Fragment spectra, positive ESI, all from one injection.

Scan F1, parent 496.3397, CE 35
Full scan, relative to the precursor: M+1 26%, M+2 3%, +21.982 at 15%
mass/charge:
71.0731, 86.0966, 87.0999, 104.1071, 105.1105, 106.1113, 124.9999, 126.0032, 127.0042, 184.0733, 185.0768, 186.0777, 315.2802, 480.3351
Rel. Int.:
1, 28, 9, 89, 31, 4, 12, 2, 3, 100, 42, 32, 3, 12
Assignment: Level 3: LPC 16:0 | C24H50NO7P | [M+H]+. Retention time: 705 s.
Annotated peaks: 184.0733 C5H15NO4P+; 124.9999 C2H6O4P+; 104.1071 C5H14NO+; 86.0966 C5H12N+

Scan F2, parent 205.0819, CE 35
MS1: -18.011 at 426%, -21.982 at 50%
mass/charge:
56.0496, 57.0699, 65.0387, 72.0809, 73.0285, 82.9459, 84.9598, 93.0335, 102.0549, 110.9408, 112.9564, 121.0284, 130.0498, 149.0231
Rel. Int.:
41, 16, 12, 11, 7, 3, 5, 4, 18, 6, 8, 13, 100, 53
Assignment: Likely formula C7H12N2O5 ([M+H]+, ion C7H13N2O5+). Confidence 0.91. Retention time: 706 s.
Annotated peaks: 130.0498 C5H8NO3+; 102.0549 C4H8NO2+; 73.0285 C3H5O2+; 72.0809 C4H10N+; 65.0387 C5H5+; 57.0699 C4H9+; 56.0496 C3H6N+
Chance of each structure for C7H12N2O5 [M+H]+: O=CN(CCNCC(=O)O)CC(=O)O (in silico): 0.18; glycyl-glutamate, NCC(=O)NC(CCC(=O)O)C(=O)O: 0.04; other: 0.78

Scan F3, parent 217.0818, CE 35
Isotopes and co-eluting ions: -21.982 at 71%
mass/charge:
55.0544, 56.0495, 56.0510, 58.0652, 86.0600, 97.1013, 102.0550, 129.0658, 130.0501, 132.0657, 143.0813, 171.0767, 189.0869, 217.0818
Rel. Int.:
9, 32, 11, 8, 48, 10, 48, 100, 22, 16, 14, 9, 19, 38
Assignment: Composition C8H13N2O5+; not identified further. Confidence 0.99. Retention time: 707 s.
Annotated peaks: 217.0818 C8H13N2O5+ (precursor); 189.0869 C7H13N2O4+; 171.0767 C7H11N2O3+; 143.0813 C6H11N2O2+; 132.0657 C5H10NO3+; 130.0501 C5H8NO3+; 129.0658 C5H9N2O2+; 102.0550 C4H8NO2+; 97.1013 C7H13+; 86.0600 C4H8NO+; 58.0652 C3H8N+; 56.0495 C3H6N+; 55.0544 C4H7+
Chance of each structure for C8H14N2O6 [M+H-H2O]+: Ethylenediaminetriacetic acid, O=C(O)CNCCN(CC(=O)O)CC(=O)O: 0.30; other: 0.70

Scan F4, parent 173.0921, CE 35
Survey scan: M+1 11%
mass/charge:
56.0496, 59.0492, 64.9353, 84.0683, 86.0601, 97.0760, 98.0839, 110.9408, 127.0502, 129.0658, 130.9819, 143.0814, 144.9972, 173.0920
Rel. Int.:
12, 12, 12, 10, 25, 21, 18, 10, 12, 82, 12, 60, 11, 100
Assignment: Composition C7H13N2O3+; not identified further. Another ion of the same compound would help confirm this. Confidence 0.92. Retention time: 709 s.
Annotated peaks: 173.0920 C7H13N2O3+ (precursor); 143.0814 C6H11N2O2+; 129.0658 C5H9N2O2+; 127.0502 C5H7N2O2+; 97.0760 C5H9N2+; 86.0601 C4H8NO+; 59.0492 C3H7O+; 56.0496 C3H6N+

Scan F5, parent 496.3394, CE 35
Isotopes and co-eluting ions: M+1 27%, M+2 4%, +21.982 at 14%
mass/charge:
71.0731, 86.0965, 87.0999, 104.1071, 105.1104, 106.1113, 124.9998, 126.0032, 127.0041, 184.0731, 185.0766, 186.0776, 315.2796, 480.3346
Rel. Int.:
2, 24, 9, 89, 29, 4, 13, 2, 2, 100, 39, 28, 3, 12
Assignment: Lipid: LPC 16:0 (C24H50NO7P, [M+H]+). Retention time: 710 s.
Annotated peaks: 184.0731 C5H15NO4P+; 124.9998 C2H6O4P+; 104.1071 C5H14NO+; 86.0965 C5H12N+

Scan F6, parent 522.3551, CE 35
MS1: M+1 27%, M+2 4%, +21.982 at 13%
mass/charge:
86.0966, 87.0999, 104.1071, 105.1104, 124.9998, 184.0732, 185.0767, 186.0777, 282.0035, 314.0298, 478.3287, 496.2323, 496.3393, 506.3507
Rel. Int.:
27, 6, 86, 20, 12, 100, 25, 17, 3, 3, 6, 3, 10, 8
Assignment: Fragments are those of a lysophosphatidylcholine. Mass fits LPC 18:1, C26H52NO7P, as [M+H]+. Retention time: 713 s.
Annotated peaks: 496.3393 C24H51NO7P+; 478.3287 C24H49NO6P+; 184.0732 C5H15NO4P+; 124.9998 C2H6O4P+; 104.1071 C5H14NO+; 86.0966 C5H12N+

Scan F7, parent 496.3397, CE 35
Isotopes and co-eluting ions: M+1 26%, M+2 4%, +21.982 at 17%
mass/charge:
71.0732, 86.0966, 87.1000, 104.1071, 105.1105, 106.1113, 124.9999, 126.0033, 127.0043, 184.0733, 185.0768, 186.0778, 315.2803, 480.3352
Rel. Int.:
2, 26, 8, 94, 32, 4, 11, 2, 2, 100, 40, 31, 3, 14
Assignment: LPC 16:0, C24H50NO7P, [M+H]+; lysophosphatidylcholine by its class-specific fragments. Retention time: 713 s.
Annotated peaks: 184.0733 C5H15NO4P+; 124.9999 C2H6O4P+; 104.1071 C5H14NO+; 86.0966 C5H12N+

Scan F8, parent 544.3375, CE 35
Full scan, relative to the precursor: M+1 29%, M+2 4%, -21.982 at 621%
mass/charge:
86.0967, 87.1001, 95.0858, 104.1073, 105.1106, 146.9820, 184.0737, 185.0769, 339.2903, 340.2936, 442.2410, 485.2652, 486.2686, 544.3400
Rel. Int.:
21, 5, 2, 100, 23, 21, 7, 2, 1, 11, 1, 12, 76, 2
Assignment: Likely formula C26H52NO7P ([M+Na]+, ion C26H52NNaO7P+). Likely class: Glycerophospholipids. Confidence 0.99. Retention time: 714 s.
Annotated peaks: 544.3400 C26H52NNaO7P+ (precursor); 485.2652 C23H43NaO7P+; 146.9820 C2H5NaO4P+; 104.1073 C5H14NO+; 86.0967 C5H12N+

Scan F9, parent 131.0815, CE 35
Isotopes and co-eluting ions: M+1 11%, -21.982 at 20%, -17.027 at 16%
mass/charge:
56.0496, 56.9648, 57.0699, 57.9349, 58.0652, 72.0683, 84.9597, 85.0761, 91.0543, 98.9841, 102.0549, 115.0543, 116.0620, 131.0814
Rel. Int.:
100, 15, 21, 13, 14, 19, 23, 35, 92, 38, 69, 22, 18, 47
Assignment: Likely formula C5H10N2O2 ([M+H]+, ion C5H11N2O2+). Likely class: Carboxylic acids and derivatives. Confidence 0.97. Retention time: 714 s.
Annotated peaks: 131.0814 C5H11N2O2+ (precursor); 102.0549 C4H8NO2+; 85.0761 C4H9N2+; 58.0652 C3H8N+; 57.0699 C4H9+; 56.0496 C3H6N+
Chance of each structure for C5H10N2O2 [M+H]+: 2-imidazolidin-1-ylacetic acid, O=C(O)CN1CCNC1: 0.33; piperazine-2-carboxylic acid, O=C(O)C1CNCCN1: 0.07; other: 0.60

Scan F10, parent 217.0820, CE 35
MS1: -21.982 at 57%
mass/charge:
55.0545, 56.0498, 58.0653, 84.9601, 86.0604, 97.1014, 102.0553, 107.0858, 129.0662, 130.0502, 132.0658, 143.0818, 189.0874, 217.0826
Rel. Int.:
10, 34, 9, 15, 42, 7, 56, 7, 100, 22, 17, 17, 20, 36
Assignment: Composition C8H13N2O5+; not identified further. Confidence 0.99. Retention time: 715 s.
Annotated peaks: 217.0826 C8H13N2O5+ (precursor); 189.0874 C7H13N2O4+; 143.0818 C6H11N2O2+; 132.0658 C5H10NO3+; 130.0502 C5H8NO3+; 129.0662 C5H9N2O2+; 102.0553 C4H8NO2+; 97.1014 C7H13+; 86.0604 C4H8NO+; 58.0653 C3H8N+; 56.0498 C3H6N+; 55.0545 C4H7+
Chance of each structure for C8H14N2O6 [M+H-H2O]+: Ethylenediaminetriacetic acid, O=C(O)CNCCN(CC(=O)O)CC(=O)O: 0.30; other: 0.70

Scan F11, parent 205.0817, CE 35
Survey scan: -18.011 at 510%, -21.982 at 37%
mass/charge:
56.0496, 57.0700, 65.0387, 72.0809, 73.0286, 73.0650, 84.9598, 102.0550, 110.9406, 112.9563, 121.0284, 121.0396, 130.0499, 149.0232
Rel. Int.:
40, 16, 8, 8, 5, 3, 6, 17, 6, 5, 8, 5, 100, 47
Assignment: Likely formula C7H12N2O5 ([M+H]+, ion C7H13N2O5+). Likely class: Carboxylic acids and derivatives. Confidence 0.92. Retention time: 716 s.
Annotated peaks: 130.0499 C5H8NO3+; 121.0396 C6H5N2O+; 102.0550 C4H8NO2+; 73.0286 C3H5O2+; 72.0809 C4H10N+; 65.0387 C5H5+; 57.0700 C4H9+; 56.0496 C3H6N+
Chance of each structure for C7H12N2O5 [M+H]+: O=CN(CCNCC(=O)O)CC(=O)O (in silico): 0.18; glycyl-glutamate, NCC(=O)NC(CCC(=O)O)C(=O)O: 0.04; other: 0.78

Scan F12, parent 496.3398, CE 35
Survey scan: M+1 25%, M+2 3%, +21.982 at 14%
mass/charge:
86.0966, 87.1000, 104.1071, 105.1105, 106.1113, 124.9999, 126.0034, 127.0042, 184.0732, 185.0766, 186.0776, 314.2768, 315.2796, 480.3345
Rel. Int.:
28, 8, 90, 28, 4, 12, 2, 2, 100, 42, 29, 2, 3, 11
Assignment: lysophosphatidylcholine; LPC 16:0; C24H50NO7P; [M+H]+. Branching and the place of the chain on the backbone are not determined. Retention time: 716 s.
Annotated peaks: 184.0732 C5H15NO4P+; 124.9999 C2H6O4P+; 104.1071 C5H14NO+; 86.0966 C5H12N+

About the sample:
Mass spectrometer: Thermo Orbitrap ID-X tribrid
Study design: Plasma metabolomics of adult COVID-19 patients to find metabolite changes linked to disease severity (non-severe outpatients versus severe hospitalized patients).
Run type: pooled QC
Sample metadata: material: Blood (plasma); chromatography: Reversed phase; Thermo Accucore C18 (100 2.1mm, 2.6um)
Title: Metabolomics of COVID patients
Accession: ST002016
